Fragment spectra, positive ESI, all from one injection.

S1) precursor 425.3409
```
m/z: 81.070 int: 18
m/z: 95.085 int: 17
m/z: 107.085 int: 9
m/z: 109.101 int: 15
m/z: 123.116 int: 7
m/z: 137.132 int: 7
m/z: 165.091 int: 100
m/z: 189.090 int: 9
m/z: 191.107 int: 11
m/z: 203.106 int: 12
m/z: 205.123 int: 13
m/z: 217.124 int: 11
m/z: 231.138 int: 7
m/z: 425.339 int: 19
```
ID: C29H45O2+; most likely C29H44O2 as [M+H]+. No structure assigned. tR 9.1 min.
Peak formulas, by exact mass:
- 81.070 C6H9+
- 95.085 C7H11+
- 107.085 C8H11+
- 109.101 C8H13+
- 123.116 C9H15+
- 137.132 C10H17+
- 165.091 C10H13O2+
- 189.090 C12H13O2+
- 191.107 C12H15O2+
- 203.106 C13H15O2+
- 205.123 C13H17O2+
- 231.138 C15H19O2+ (C14H26 lost)
- 425.339 C29H45O2+ (precursor)
Candidates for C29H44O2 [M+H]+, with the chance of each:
- alpha-Tocotrienol, CC(C)=CCCC(C)=CCCC(C)=CCCC1(C)CCc2c(C)c(O)c(C)c(C)c2O1 (0.55)
- C=CC(=C(C)CCC=C(C)CCCC(C)C)C1(C)CCc2c(C)c(O)c(C)c(C)c2O1 (0.03)
- something else (0.42)

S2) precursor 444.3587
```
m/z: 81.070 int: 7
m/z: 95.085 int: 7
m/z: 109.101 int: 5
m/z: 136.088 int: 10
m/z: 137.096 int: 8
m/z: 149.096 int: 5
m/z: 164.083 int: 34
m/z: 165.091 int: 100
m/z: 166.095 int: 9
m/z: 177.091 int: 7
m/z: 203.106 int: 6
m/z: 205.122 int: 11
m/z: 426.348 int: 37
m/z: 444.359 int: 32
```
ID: Ion C27H46N3O2+; neutral C27H45N3O2, RDBE 7; structure open. tR 9.1 min.
Peak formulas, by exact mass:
- 81.070 C6H9+
- 95.085 C7H11+
- 109.101 C8H13+
- 136.088 C9H12O+•
- 137.096 C9H13O+
- 149.096 C10H13O+
- 164.083 C10H12O2+•
- 165.091 C10H13O2+
- 177.091 C11H13O2+
- 203.106 C13H15O2+
- 205.122 C13H17O2+
- 426.348 C27H44N3O+ (H2O lost)
- 444.359 C27H46N3O2+ (precursor)

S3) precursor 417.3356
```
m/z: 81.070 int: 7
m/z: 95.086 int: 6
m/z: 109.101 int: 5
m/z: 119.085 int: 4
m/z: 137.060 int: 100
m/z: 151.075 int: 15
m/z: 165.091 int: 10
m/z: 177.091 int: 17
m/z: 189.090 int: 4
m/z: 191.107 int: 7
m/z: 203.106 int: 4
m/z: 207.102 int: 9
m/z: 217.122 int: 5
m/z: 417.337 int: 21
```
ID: Composition C27H45O3+; not identified further. tR 9.1 min.
Peak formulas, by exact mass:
- 81.070 C6H9+
- 95.086 C7H11+
- 109.101 C8H13+
- 119.085 C9H11+
- 137.060 C8H9O2+
- 151.075 C9H11O2+
- 165.091 C10H13O2+
- 177.091 C11H13O2+
- 189.090 C12H13O2+
- 191.107 C12H15O2+
- 203.106 C13H15O2+
- 207.102 C12H15O3+
- 217.122 C14H17O2+
- 417.337 C27H45O3+ (precursor)

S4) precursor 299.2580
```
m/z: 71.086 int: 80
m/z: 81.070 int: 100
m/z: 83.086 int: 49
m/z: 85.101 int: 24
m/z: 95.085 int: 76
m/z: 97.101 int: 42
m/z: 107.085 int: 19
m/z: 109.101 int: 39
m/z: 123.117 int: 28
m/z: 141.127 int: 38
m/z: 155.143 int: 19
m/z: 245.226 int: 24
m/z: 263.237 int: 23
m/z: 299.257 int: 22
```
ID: Composition C18H35O3+; not identified further. tR 9.3 min.
Peak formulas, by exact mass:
- 71.086 C5H11+
- 81.070 C6H9+
- 83.086 C6H11+
- 85.101 C6H13+
- 95.085 C7H11+
- 97.101 C7H13+
- 107.085 C8H11+ (C10H24O3 lost)
- 109.101 C8H13+ (C10H22O3 lost)
- 123.117 C9H15+ (C9H20O3 lost)
- 141.127 C9H17O+ (C9H18O2 lost)
- 155.143 C10H19O+ (C8H16O2 lost)
- 245.226 C18H29+ (3 H2O lost)
- 263.237 C18H31O+ (2 H2O lost)
- 299.257 C18H35O3+ (precursor)

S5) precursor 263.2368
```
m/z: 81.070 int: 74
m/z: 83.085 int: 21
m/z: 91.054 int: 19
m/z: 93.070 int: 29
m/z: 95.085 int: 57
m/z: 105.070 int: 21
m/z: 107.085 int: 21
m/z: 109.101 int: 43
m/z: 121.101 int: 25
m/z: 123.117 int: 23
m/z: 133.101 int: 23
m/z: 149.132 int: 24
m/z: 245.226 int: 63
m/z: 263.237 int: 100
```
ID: Composition C18H31O+; not identified further. tR 9.3 min.
Peak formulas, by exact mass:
- 81.070 C6H9+ (C12H22O lost)
- 83.085 C6H11+ (C12H20O lost)
- 91.054 C7H7+ (C11H24O lost)
- 93.070 C7H9+ (C11H22O lost)
- 95.085 C7H11+ (C11H20O lost)
- 105.070 C8H9+ (C10H22O lost)
- 107.085 C8H11+ (C10H20O lost)
- 109.101 C8H13+ (C10H18O lost)
- 121.101 C9H13+ (C9H18O lost)
- 123.117 C9H15+ (C9H16O lost)
- 133.101 C10H13+ (C8H18O lost)
- 149.132 C11H17+ (C7H14O lost)
- 245.226 C18H29+ (H2O lost)
- 263.237 C18H31O+ (precursor)

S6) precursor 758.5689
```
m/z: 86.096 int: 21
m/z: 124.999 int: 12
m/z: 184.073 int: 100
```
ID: phosphatidylcholine; PC 34:2; C42H80NO8P; [M+H]+. Sum composition; the individual chains are not resolved. tR 9.3 min.
Peak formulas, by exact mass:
- 86.096 C5H12N+
- 124.999 C2H6O4P+
- 184.073 C5H15NO4P+

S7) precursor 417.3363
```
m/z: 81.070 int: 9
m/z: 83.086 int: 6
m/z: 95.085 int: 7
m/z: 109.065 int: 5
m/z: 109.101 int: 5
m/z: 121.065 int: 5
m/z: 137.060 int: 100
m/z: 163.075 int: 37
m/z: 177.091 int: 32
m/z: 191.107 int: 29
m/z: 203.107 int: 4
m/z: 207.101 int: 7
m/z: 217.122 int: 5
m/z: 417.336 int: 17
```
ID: Composition C27H45O3+; not identified further. tR 9.4 min.
Peak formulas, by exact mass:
- 81.070 C6H9+
- 83.086 C6H11+
- 95.085 C7H11+
- 109.065 C7H9O+
- 109.101 C8H13+
- 121.065 C8H9O+
- 137.060 C8H9O2+
- 163.075 C10H11O2+
- 177.091 C11H13O2+
- 191.107 C12H15O2+
- 203.107 C13H15O2+
- 207.101 C12H15O3+
- 217.122 C14H17O2+
- 417.336 C27H45O3+ (precursor)

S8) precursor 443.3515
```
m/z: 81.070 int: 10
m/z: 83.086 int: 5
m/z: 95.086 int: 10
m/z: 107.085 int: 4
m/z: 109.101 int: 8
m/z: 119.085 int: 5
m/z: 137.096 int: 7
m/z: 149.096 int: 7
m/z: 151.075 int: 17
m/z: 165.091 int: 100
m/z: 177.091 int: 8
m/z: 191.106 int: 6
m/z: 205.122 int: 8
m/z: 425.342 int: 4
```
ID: Composition C29H47O3+; not identified further. tR 9.5 min.
Peak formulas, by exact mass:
- 81.070 C6H9+
- 83.086 C6H11+
- 95.086 C7H11+
- 107.085 C8H11+
- 109.101 C8H13+
- 119.085 C9H11+
- 137.096 C9H13O+
- 149.096 C10H13O+
- 151.075 C9H11O2+
- 165.091 C10H13O2+
- 177.091 C11H13O2+
- 191.106 C12H15O2+
- 205.122 C13H17O2+
- 425.342 C29H45O2+ (H2O lost)

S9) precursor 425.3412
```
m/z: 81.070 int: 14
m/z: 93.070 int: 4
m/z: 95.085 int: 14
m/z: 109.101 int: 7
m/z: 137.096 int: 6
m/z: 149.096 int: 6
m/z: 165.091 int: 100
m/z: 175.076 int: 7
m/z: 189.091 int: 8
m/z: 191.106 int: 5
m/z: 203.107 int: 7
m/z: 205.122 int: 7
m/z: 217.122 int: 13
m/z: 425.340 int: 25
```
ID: C29H45O2+; most likely C29H44O2 as [M+H]+. No structure assigned. tR 9.6 min.
Peak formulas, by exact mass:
- 81.070 C6H9+
- 93.070 C7H9+
- 95.085 C7H11+
- 109.101 C8H13+
- 137.096 C9H13O+
- 149.096 C10H13O+
- 165.091 C10H13O2+
- 175.076 C11H11O2+
- 189.091 C12H13O2+
- 191.106 C12H15O2+
- 203.107 C13H15O2+
- 205.122 C13H17O2+
- 217.122 C14H17O2+
- 425.340 C29H45O2+ (precursor)
Candidates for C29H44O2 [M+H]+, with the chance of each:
- alpha-Tocotrienol, CC(C)=CCCC(C)=CCCC(C)=CCCC1(C)CCc2c(C)c(O)c(C)c(C)c2O1 (0.54)
- C=CC(=C(C)CCC=C(C)CCCC(C)C)C1(C)CCc2c(C)c(O)c(C)c(C)c2O1 (0.03)
- something else (0.43)

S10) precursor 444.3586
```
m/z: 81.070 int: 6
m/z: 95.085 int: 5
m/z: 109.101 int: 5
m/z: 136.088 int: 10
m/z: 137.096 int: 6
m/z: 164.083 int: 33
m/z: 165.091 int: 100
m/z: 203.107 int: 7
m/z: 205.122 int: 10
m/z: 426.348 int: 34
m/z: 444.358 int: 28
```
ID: Best formula C27H45N3O2 as [M+H]+; not identified further. tR 9.6 min.
Peak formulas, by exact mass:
- 81.070 C6H9+
- 95.085 C7H11+
- 109.101 C8H13+
- 137.096 C9H13O+
- 164.083 C10H12O2+•
- 165.091 C10H13O2+
- 203.107 C13H15O2+
- 205.122 C13H17O2+
- 426.348 C27H44N3O+ (H2O lost)
- 444.358 C27H46N3O2+ (precursor)

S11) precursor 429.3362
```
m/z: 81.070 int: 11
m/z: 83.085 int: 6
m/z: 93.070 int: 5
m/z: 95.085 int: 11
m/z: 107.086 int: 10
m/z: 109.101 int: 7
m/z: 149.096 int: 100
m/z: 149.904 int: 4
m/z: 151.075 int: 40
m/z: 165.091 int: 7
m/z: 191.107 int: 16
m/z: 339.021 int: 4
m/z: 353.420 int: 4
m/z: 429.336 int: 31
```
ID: Composition C28H45O3+; not identified further. tR 9.7 min.
Peak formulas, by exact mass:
- 81.070 C6H9+
- 83.085 C6H11+
- 93.070 C7H9+
- 95.085 C7H11+
- 107.086 C8H11+
- 109.101 C8H13+
- 149.096 C10H13O+
- 151.075 C9H11O2+
- 165.091 C10H13O2+
- 191.107 C12H15O2+
- 429.336 C28H45O3+ (precursor)

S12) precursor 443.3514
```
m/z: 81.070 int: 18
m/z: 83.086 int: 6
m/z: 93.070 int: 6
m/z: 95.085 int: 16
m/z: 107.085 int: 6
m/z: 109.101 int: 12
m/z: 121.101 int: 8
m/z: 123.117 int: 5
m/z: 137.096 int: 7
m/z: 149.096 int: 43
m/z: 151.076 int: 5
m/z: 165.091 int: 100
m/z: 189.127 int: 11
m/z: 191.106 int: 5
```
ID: Composition C29H47O3+; not identified further. tR 9.7 min.
Peak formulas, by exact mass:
- 81.070 C6H9+
- 83.086 C6H11+
- 93.070 C7H9+
- 95.085 C7H11+
- 107.085 C8H11+
- 109.101 C8H13+
- 121.101 C9H13+
- 123.117 C9H15+
- 137.096 C9H13O+
- 149.096 C10H13O+
- 151.076 C9H11O2+
- 165.091 C10H13O2+
- 189.127 C13H17O+
- 191.106 C12H15O2+

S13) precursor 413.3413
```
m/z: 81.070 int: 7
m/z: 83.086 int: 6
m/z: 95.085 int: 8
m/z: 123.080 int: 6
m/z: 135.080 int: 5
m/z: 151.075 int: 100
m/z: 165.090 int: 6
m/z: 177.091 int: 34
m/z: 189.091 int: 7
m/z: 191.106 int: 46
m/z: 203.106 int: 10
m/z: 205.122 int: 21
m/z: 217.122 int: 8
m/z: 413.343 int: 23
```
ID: Composition C28H45O2+; not identified further. tR 9.7 min.
Peak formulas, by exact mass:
- 81.070 C6H9+
- 83.086 C6H11+
- 95.085 C7H11+
- 123.080 C8H11O+
- 135.080 C9H11O+
- 151.075 C9H11O2+
- 165.090 C10H13O2+
- 177.091 C11H13O2+
- 189.091 C12H13O2+
- 191.106 C12H15O2+
- 203.106 C13H15O2+
- 205.122 C13H17O2+
- 217.122 C14H17O2+ (C14H28 lost)
- 413.343 C28H45O2+ (precursor)

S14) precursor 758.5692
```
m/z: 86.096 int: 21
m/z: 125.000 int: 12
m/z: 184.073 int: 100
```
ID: Fragments are those of a phosphatidylcholine. Mass fits PC 34:2, C42H80NO8P, as [M+H]+. Sum composition; the individual chains are not resolved. tR 9.8 min.
Peak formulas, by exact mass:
- 86.096 C5H12N+
- 125.000 C2H6O4P+
- 184.073 C5H15NO4P+

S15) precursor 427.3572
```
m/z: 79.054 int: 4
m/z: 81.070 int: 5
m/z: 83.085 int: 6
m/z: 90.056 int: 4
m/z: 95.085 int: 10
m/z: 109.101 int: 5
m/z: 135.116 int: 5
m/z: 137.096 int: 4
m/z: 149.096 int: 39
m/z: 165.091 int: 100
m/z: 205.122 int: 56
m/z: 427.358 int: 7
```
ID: Composition C29H47O2+; not identified further. tR 10.1 min.
Peak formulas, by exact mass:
- 79.054 C6H7+
- 81.070 C6H9+
- 83.085 C6H11+
- 95.085 C7H11+
- 109.101 C8H13+
- 135.116 C10H15+
- 137.096 C9H13O+
- 149.096 C10H13O+
- 165.091 C10H13O2+
- 205.122 C13H17O2+
- 427.358 C29H47O2+ (precursor)

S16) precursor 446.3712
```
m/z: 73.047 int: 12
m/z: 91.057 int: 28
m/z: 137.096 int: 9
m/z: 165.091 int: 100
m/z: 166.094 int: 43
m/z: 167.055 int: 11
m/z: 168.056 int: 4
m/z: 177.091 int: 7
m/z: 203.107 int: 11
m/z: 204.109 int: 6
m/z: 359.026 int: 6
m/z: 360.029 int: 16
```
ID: Not annotated. tR 10.2 min.

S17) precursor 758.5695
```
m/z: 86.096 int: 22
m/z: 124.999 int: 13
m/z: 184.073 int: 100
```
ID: Level 3: PC 34:2 | C42H80NO8P | [M+H]+. Only the total of carbons and double bonds is known. tR 10.3 min.
Peak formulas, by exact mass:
- 86.096 C5H12N+
- 124.999 C2H6O4P+
- 184.073 C5H15NO4P+

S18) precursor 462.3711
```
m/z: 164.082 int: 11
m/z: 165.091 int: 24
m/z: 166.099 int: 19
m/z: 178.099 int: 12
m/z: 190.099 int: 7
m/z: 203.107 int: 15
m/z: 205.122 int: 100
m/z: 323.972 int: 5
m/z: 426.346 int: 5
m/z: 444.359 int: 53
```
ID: Level 4: C25H53NO4P+. tR 10.4 min.
Peak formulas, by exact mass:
- 444.359 C25H51NO3P+ (H2O lost)

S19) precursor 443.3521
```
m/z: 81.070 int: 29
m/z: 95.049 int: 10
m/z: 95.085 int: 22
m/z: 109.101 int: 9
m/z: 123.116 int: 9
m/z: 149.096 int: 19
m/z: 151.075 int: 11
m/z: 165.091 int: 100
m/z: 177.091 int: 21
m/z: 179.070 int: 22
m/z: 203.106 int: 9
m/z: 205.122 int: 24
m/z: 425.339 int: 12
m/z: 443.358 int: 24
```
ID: Composition C29H47O3+; not identified further. tR 10.4 min.
Peak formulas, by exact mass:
- 81.070 C6H9+
- 95.049 C6H7O+
- 95.085 C7H11+
- 109.101 C8H13+
- 123.116 C9H15+
- 149.096 C10H13O+
- 151.075 C9H11O2+
- 165.091 C10H13O2+
- 177.091 C11H13O2+
- 179.070 C10H11O3+
- 203.106 C13H15O2+
- 205.122 C13H17O2+

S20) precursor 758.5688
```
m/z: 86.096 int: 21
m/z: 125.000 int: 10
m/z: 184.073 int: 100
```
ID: Fragments are those of a phosphatidylcholine. Mass fits PC 34:2, C42H80NO8P, as [M+H]+. tR 10.6 min.
Peak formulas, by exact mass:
- 86.096 C5H12N+
- 125.000 C2H6O4P+
- 184.073 C5H15NO4P+

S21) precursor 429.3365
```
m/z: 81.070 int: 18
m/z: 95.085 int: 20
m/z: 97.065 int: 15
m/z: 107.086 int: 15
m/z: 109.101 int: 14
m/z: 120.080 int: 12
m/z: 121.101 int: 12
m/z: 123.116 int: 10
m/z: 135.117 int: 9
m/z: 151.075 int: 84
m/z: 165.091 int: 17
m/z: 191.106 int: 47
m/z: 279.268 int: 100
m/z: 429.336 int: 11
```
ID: The ion is best explained as C28H45O3+. tR 10.6 min.
Peak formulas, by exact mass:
- 81.070 C6H9+
- 95.085 C7H11+
- 97.065 C6H9O+
- 107.086 C8H11+
- 109.101 C8H13+
- 121.101 C9H13+
- 123.116 C9H15+
- 135.117 C10H15+
- 151.075 C9H11O2+
- 165.091 C10H13O2+
- 191.106 C12H15O2+
- 279.268 C19H35O+ (C9H10O2 lost)
- 429.336 C28H45O3+ (precursor)

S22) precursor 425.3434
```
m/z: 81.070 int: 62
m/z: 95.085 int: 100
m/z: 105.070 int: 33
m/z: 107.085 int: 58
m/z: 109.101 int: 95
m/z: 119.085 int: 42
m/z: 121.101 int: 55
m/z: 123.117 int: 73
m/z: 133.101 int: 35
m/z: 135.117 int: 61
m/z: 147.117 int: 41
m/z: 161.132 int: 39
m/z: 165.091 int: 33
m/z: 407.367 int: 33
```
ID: Composition C29H45O2+; not identified further. tR 10.7 min.
Peak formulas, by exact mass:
- 81.070 C6H9+
- 95.085 C7H11+
- 105.070 C8H9+
- 107.085 C8H11+
- 109.101 C8H13+
- 119.085 C9H11+
- 121.101 C9H13+
- 123.117 C9H15+
- 133.101 C10H13+
- 135.117 C10H15+
- 147.117 C11H15+
- 161.132 C12H17+
- 165.091 C10H13O2+

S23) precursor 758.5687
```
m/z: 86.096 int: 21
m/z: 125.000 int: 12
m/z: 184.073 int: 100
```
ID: [M+H]+ of PC 34:2, C42H80NO8P (rule-based lipid annotation). tR 10.8 min.
Peak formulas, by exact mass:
- 86.096 C5H12N+
- 125.000 C2H6O4P+
- 184.073 C5H15NO4P+

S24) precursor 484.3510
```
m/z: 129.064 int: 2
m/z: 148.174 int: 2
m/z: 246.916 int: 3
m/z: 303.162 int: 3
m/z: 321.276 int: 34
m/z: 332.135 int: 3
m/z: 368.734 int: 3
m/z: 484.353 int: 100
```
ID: Not annotated. tR 10.9 min.

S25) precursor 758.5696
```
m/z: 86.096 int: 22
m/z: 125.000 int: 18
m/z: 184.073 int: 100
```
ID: [M+H]+ of PC 34:2, C42H80NO8P (rule-based lipid annotation). Sum composition; the individual chains are not resolved. tR 11.1 min.
Peak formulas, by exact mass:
- 86.096 C5H12N+
- 125.000 C2H6O4P+
- 184.073 C5H15NO4P+

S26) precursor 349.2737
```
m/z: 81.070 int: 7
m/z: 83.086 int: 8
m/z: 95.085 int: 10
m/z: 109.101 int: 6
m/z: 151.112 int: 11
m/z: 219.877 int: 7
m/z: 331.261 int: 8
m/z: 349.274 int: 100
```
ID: Composition C22H37O3+; not identified further. tR 11.2 min.
Peak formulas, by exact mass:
- 81.070 C6H9+
- 83.086 C6H11+
- 95.085 C7H11+
- 109.101 C8H13+
- 151.112 C10H15O+ (C12H22O2 lost)
- 349.274 C22H37O3+ (precursor)

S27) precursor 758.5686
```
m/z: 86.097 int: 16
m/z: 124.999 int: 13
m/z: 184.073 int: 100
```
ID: phosphatidylcholine; PC 34:2; C42H80NO8P; [M+H]+. Sum composition; the individual chains are not resolved. tR 11.2 min.
Peak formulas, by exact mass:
- 86.097 C5H12N+
- 124.999 C2H6O4P+
- 184.073 C5H15NO4P+

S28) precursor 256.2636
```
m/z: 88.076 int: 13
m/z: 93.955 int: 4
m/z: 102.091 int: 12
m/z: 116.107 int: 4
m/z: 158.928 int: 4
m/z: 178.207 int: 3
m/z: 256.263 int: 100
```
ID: C16H34NO+; most likely C16H33NO as [M+H]+. No structure assigned. Likely class: Fatty Acyls. tR 11.3 min.
Peak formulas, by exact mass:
- 88.076 C4H10NO+ (C12H24 lost)
- 102.091 C5H12NO+ (C11H22 lost)
- 116.107 C6H14NO+ (C10H20 lost)
- 256.263 C16H34NO+ (precursor)

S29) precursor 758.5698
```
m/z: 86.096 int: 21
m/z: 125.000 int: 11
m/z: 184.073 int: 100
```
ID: Lipid: PC 34:2 (C42H80NO8P, [M+H]+). tR 11.3 min.
Peak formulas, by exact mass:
- 86.096 C5H12N+
- 125.000 C2H6O4P+
- 184.073 C5H15NO4P+

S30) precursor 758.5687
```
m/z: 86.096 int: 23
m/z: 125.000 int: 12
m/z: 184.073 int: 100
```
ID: [M+H]+ of PC 34:2, C42H80NO8P (rule-based lipid annotation). tR 11.4 min.
Peak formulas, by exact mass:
- 86.096 C5H12N+
- 125.000 C2H6O4P+
- 184.073 C5H15NO4P+

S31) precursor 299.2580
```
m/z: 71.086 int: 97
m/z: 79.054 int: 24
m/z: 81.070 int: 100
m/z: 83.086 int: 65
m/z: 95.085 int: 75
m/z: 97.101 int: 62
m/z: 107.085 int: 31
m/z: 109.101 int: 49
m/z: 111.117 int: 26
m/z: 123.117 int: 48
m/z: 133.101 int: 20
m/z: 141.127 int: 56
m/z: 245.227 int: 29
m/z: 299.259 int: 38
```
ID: Composition C18H35O3+; not identified further. tR 11.4 min.
Peak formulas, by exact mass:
- 71.086 C5H11+
- 79.054 C6H7+
- 81.070 C6H9+
- 83.086 C6H11+
- 95.085 C7H11+
- 97.101 C7H13+
- 107.085 C8H11+ (C10H24O3 lost)
- 109.101 C8H13+ (C10H22O3 lost)
- 111.117 C8H15+ (C10H20O3 lost)
- 123.117 C9H15+ (C9H20O3 lost)
- 133.101 C10H13+ (C8H22O3 lost)
- 141.127 C9H17O+ (C9H18O2 lost)
- 245.227 C18H29+ (3 H2O lost)
- 299.259 C18H35O3+ (precursor)

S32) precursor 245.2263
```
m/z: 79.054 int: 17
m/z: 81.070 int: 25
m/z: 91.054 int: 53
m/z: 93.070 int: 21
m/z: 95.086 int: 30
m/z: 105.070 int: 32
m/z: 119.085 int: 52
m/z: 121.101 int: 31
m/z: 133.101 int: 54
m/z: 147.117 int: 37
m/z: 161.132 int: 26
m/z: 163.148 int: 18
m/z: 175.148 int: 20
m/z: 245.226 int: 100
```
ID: Composition C18H29+; not identified further. tR 11.4 min.
Peak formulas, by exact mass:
- 79.054 C6H7+ (C12H22 lost)
- 81.070 C6H9+ (C12H20 lost)
- 91.054 C7H7+ (C11H22 lost)
- 93.070 C7H9+ (C11H20 lost)
- 95.086 C7H11+ (C11H18 lost)
- 105.070 C8H9+ (C10H20 lost)
- 119.085 C9H11+ (C9H18 lost)
- 121.101 C9H13+ (C9H16 lost)
- 133.101 C10H13+ (C8H16 lost)
- 147.117 C11H15+ (C7H14 lost)
- 161.132 C12H17+ (C6H12 lost)
- 163.148 C12H19+ (C6H10 lost)
- 175.148 C13H19+ (C5H10 lost)
- 245.226 C18H29+ (precursor)

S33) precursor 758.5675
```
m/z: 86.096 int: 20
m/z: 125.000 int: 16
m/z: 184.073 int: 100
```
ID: Fragments are those of a phosphatidylcholine. Mass fits PC 34:2, C42H80NO8P, as [M+H]+. Only the total of carbons and double bonds is known. tR 11.5 min.
Peak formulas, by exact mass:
- 86.096 C5H12N+
- 125.000 C2H6O4P+
- 184.073 C5H15NO4P+

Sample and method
Listed for the study as a whole: Homo sapiens, Solanum lycopersicum
Acquired on: Q Exactive
Study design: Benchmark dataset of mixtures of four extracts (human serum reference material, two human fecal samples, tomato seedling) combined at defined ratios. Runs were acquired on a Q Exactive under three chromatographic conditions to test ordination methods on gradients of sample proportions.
Extract: 70/30 methanol/water, SPE
Group: mixture percent fecal 1_fecal 2_tomato_serum: 0_50_0_50
Method: C18-polar chromatography, positive mode, Q Exactive
Material: mixture of extracts
Dataset: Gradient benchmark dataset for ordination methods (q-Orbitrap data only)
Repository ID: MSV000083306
